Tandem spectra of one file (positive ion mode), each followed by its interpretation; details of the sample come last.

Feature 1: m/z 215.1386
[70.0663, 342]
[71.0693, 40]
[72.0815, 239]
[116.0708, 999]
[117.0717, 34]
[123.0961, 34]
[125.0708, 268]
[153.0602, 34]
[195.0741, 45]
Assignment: C10H19N2O3+; most likely C10H18N2O3 as [M+H]+. No structure assigned. Class: Carboxylic acids and derivatives. Estimated probability 1.00. It comes off at 26 s.
Peaks: m/z 72.0815 C4H10N+ | m/z 116.0708 C5H10NO2+ (C5H9NO lost) | m/z 125.0708 C6H9N2O+ (C4H10O2 lost)

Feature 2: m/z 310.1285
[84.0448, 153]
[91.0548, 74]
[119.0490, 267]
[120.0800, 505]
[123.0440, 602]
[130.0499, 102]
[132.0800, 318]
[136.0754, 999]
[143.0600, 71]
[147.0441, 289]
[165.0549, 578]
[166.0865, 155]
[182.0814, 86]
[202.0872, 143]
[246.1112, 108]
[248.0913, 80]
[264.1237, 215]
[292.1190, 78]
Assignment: The ion is C15H20NO6+. Class: Carboxylic acids and derivatives. Estimated probability 0.99. It comes off at 31 s.
Ranked candidates for C15H21NO7 [M+H-H2O]+: 0.27 O=CC(NC(Cc1ccccc1)C(=O)O)C(O)C(O)C(O)CO | 0.73 none of these
Peaks: m/z 84.0448 C4H6NO+ | m/z 91.0548 C7H7+ | m/z 119.0490 C8H7O+ | m/z 120.0800 C8H10N+ | m/z 123.0440 C7H7O2+ | m/z 130.0499 C5H8NO3+ | m/z 132.0800 C9H10N+ | m/z 136.0754 C8H10NO+ | m/z 147.0441 C9H7O2+ | m/z 165.0549 C9H9O3+ | m/z 166.0865 C9H12NO2+ | m/z 182.0814 C9H12NO3+ | m/z 246.1112 C14H16NO3+ (CH2O2 + H2O lost) | m/z 248.0913 C13H14NO4+ (C2H6O2 lost)

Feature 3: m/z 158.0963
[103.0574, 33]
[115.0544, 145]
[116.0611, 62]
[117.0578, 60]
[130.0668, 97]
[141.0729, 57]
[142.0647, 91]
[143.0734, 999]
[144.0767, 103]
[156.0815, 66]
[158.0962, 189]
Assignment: The ion is C11H12N+. Possibly formed in the source. Estimated probability 1.00. It comes off at 109 s.
Peaks: m/z 115.0544 C9H7+ (C2H5N lost) | m/z 142.0647 C10H8N+ (CH4 lost) | m/z 143.0734 C10H9N+• | m/z 158.0962 C11H12N+ precursor

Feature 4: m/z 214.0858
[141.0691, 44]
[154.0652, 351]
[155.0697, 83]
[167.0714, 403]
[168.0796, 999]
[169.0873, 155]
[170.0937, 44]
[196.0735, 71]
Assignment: C13H12NO2+; most likely C13H11NO2 as [M+H]+. No structure assigned. Estimated probability 0.95. It comes off at 110 s.
Ranked candidates for C13H11NO2 [M+H]+: 0.05 5-(1H-indol-3-yl)penta-2,4-dienoic acid, O=C(O)C=CC=Cc1c[nH]c2ccccc12 | 0.05 2-(3H-pyrrolo[1,2-a]indol-3-yl)acetic acid, O=C(O)CC1C=Cn2c1cc1ccccc12 | 0.90 none of these
Peaks: m/z 141.0691 C11H9+ (C2H3NO2 lost) | m/z 154.0652 C11H8N+ (C2H4O2 lost) | m/z 168.0796 C12H10N+ (CH2O2 lost) | m/z 169.0873 C12H11N+•

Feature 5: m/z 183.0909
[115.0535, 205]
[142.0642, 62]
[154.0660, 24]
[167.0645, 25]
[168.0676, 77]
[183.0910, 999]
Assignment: The ion is C12H11N2+. Class: Harmala alkaloids. Estimated probability 1.00. It comes off at 204 s.
Peaks: m/z 115.0535 C9H7+ (C3H4N2 lost) | m/z 142.0642 C10H8N+ (C2H3N lost) | m/z 168.0676 C11H8N2+• | m/z 183.0910 C12H11N2+ precursor

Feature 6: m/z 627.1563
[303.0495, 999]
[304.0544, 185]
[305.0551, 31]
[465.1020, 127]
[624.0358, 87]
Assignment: The ion is C27H31O17+. Class: Flavonoids. Estimated probability 0.99. It comes off at 211 s.
Ranked candidates: 0.18 Delphinidin 3,5-diglucoside, OCC1OC(Oc2cc3c(OC4OC(CO)C(O)C(O)C4O)cc(O)cc3[o+]c2-c2cc(O)c(O)c(O)c2)C(O)C(O)C1O as [M]+ | 0.08 q-Gal-glu, O=c1c(OC2OC(CO)C(O)C(O)C2O)c(-c2ccc(O)c(O)c2)oc2cc(OC3OC(CO)C(O)C(O)C3O)cc(O)c12 as [M+H]+ | 0.74 none of these
Peaks: m/z 303.0495 C15H11O7+ | m/z 465.1020 C21H21O12+

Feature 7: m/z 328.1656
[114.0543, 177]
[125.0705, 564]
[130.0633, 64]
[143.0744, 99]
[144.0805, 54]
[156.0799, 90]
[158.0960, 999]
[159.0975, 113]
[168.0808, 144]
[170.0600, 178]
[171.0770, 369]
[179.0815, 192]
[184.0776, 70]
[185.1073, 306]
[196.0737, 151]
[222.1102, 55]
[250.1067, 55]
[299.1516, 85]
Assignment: C18H22N3O3+; most likely C18H21N3O3 as [M+H]+. No structure assigned. Class: Harmala alkaloids. Estimated probability 0.98. It comes off at 217 s.
Ranked candidates for C18H21N3O3 [M+H]+: 0.17 CC1NC(C(=O)N2CCCC2C(=O)O)Cc2c1[nH]c1ccccc21 (in silico) | 0.83 none of these
Peaks: m/z 114.0543 C5H8NO2+ | m/z 125.0705 C6H9N2O+ | m/z 144.0805 C10H10N+ | m/z 156.0799 C11H10N+ | m/z 158.0960 C11H12N+ | m/z 168.0808 C12H10N+ | m/z 170.0600 C11H8NO+ | m/z 179.0815 C9H11N2O2+ | m/z 185.1073 C12H13N2+

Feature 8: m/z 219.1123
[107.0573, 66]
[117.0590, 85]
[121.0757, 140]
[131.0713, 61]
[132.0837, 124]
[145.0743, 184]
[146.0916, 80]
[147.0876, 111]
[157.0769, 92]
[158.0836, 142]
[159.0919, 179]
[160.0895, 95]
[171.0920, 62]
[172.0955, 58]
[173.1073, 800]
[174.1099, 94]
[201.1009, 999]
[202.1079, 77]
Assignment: The ion is C12H15N2O2+. This ion alone may not settle the call. Estimated probability 0.92. It comes off at 220 s.
Peaks: m/z 121.0757 C7H9N2+ (C5H6O2 lost) | m/z 158.0836 C10H10N2+• | m/z 159.0919 C10H11N2+ (C2H4O2 lost) | m/z 171.0920 C11H11N2+ (CH4O2 lost) | m/z 173.1073 C11H13N2+ (CH2O2 lost) | m/z 201.1009 C12H13N2O+ (H2O lost)

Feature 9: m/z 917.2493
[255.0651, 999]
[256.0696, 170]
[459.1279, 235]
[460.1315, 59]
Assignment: The ion is C46H45O20+. Estimated probability 0.95. It comes off at 250 s.
Peaks: m/z 255.0651 C15H11O4+ | m/z 459.1279 C23H23O10+

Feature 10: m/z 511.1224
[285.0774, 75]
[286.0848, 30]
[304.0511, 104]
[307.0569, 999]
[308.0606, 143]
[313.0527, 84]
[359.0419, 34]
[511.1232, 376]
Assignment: C24H24NaO11+; most likely C24H24O11 as [M+Na]+. No structure assigned. Estimated probability 0.96. It comes off at 253 s.
Ranked candidates for C24H24O11 [M+Na]+: 0.11 Acetylglycitin, COc1cc2c(=O)c(-c3ccc(O)cc3)coc2cc1OC1OC(COC(C)=O)C(O)C(O)C1O | 0.89 none of these
Peaks: m/z 307.0569 C16H12NaO5+ | m/z 313.0527 C11H14NaO9+ | m/z 511.1232 C24H24NaO11+ precursor

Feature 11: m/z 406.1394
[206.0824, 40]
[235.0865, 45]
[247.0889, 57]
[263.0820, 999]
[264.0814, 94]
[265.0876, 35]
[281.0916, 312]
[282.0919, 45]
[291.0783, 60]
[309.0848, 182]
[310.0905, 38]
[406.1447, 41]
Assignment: C22H20N3O5+; most likely C22H19N3O5 as [M+H]+. No structure assigned. Estimated probability 0.98. It comes off at 299 s.
Ranked candidates for C22H19N3O5 [M+H]+: 0.21 O=C(O)C1CCCN1C(=O)c1cc2c([nH]c3ccccc32)c(-c2ccc(CO)o2)n1 (in silico) | 0.79 none of these
Peaks: m/z 235.0865 C15H11N2O+ | m/z 263.0820 C16H11N2O2+ | m/z 281.0916 C16H13N2O3+ | m/z 282.0919 C20H12NO+ | m/z 309.0848 C17H13N2O4+ (C5H7NO lost)

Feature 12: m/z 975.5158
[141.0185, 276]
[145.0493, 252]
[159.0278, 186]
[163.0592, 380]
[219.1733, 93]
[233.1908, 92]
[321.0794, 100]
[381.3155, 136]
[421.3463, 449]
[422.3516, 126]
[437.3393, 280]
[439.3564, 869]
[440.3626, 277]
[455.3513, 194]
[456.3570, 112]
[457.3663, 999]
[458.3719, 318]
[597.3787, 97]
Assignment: C48H79O20+; most likely C48H78O20 as [M+H]+. No structure assigned. Estimated probability 0.93. It comes off at 307 s.
Peaks: m/z 141.0185 C6H5O4+ | m/z 145.0493 C6H9O4+ | m/z 159.0278 C6H7O5+ | m/z 163.0592 C6H11O5+ | m/z 219.1733 C15H23O+ | m/z 321.0794 C12H17O10+ | m/z 381.3155 C27H41O+ | m/z 421.3463 C30H45O+ | m/z 437.3393 C30H45O2+ | m/z 439.3564 C30H47O2+ | m/z 455.3513 C30H47O3+ | m/z 456.3570 C30H48O3+• | m/z 457.3663 C30H49O3+ | m/z 597.3787 C36H53O7+

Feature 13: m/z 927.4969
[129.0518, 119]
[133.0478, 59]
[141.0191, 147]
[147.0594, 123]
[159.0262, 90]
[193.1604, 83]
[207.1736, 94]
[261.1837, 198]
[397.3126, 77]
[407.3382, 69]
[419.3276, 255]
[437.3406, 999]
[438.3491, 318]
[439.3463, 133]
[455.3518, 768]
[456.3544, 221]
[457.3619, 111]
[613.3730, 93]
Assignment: C47H75O18+; most likely C47H74O18 as [M+H]+. No structure assigned. Class: Prenol lipids. Estimated probability 0.93. It comes off at 317 s.
Peaks: m/z 207.1736 C14H23O+ | m/z 261.1837 C17H25O2+ | m/z 419.3276 C30H43O+ | m/z 437.3406 C30H45O2+ | m/z 438.3491 C30H46O2+• | m/z 455.3518 C30H47O3+ | m/z 613.3730 C36H53O8+

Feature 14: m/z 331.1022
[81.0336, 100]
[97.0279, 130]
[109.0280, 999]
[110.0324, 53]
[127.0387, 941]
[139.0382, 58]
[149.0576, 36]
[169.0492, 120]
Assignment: The ion is C14H19O9+. Class: Carboxylic acids and derivatives. Estimated probability 1.00. It comes off at 323 s.
Ranked candidates for C14H20O10 [M+H-H2O]+: 0.18 CC(=O)OCC1OC(O)C(OC(C)=O)C(OC(C)=O)C1OC(C)=O | 0.82 none of these
Peaks: m/z 81.0336 C5H5O+ | m/z 97.0279 C5H5O2+ | m/z 109.0280 C6H5O2+ | m/z 127.0387 C6H7O3+ | m/z 139.0382 C7H7O3+ | m/z 169.0492 C8H9O4+

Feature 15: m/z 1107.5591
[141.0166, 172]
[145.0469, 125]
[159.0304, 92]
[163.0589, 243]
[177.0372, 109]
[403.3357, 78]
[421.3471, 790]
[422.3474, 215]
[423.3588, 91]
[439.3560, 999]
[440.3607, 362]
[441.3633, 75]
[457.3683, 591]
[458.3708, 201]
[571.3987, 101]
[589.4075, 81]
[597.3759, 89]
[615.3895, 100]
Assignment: C53H86O24, [M+H]+: CC1(C)CC2C3=CCC4C5(C)CCC(OC6OC(C(=O)O)C(O)C(O)C6OC6OC(CO)C(O)C(O)C6O)C(C)(CO)C5CCC4(C)C3(C)CCC2(C)C(OC2OCC(O)C(OC3OC(CO)C(O)C(O)C3O)C2O)C1O or an isomer (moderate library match). Class: Lipids and lipid-like molecules > Prenol lipids. It comes off at 324 s.
Peaks: m/z 163.0589 C6H11O5+ | m/z 403.3357 C30H43+ | m/z 421.3471 C30H45O+ | m/z 423.3588 C30H47O+ | m/z 439.3560 C30H47O2+ | m/z 457.3683 C30H49O3+ | m/z 615.3895 C36H55O8+

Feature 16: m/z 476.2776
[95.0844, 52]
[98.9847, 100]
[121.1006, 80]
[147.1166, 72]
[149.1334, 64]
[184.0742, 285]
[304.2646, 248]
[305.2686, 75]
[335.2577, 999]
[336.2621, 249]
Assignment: The ion is C23H43NO7P+. Class: Glycerophospholipids. Estimated probability 1.00. It comes off at 388 s.
Peaks: m/z 95.0844 C7H11+ | m/z 98.9847 H4O4P+ | m/z 121.1006 C9H13+ | m/z 147.1166 C11H15+ | m/z 184.0742 C12H10NO+ | m/z 335.2577 C21H35O3+

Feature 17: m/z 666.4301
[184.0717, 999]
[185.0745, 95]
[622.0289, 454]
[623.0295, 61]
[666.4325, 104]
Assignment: The ion is C33H65NO10P+. Class: Glycerophospholipids. Estimated probability 0.97. It comes off at 459 s.
Peaks: m/z 184.0717 C9H12O4+• | m/z 666.4325 C33H65NO10P+ precursor

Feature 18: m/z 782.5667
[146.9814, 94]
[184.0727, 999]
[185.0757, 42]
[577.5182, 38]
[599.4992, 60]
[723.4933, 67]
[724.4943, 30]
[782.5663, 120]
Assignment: Lipid PC 34:1 (C42H82NO8P, [M+Na]+), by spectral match. Class: phosphatidylcholine. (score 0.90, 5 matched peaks). It comes off at 787 s.
Peaks: m/z 146.9814 C2H5NaO4P+ | m/z 577.5182 C37H69O4+ | m/z 723.4933 C39H73NaO8P+ (C3H9N lost) | m/z 782.5663 C42H82NNaO8P+ precursor

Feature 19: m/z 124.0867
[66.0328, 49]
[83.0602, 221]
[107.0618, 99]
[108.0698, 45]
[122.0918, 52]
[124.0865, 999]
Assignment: The ion is C6H10N3+. Estimated probability 1.00. It comes off at 790 s.
Peaks: m/z 66.0328 C4H4N+ (C2H6N2 lost) | m/z 83.0602 C4H7N2+ (C2H3N lost) | m/z 124.0865 C6H10N3+ precursor

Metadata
Source given for the study: food metagenome
Mass spectrometer: maXis
Food category: food_source_plant
Setting: solid material, frozen
Material: Soybean_derived_products
Method: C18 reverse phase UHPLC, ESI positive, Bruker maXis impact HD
Extract: ethanol-water (19:1)
Project: GFOP - Food - Beverage - Data set 1
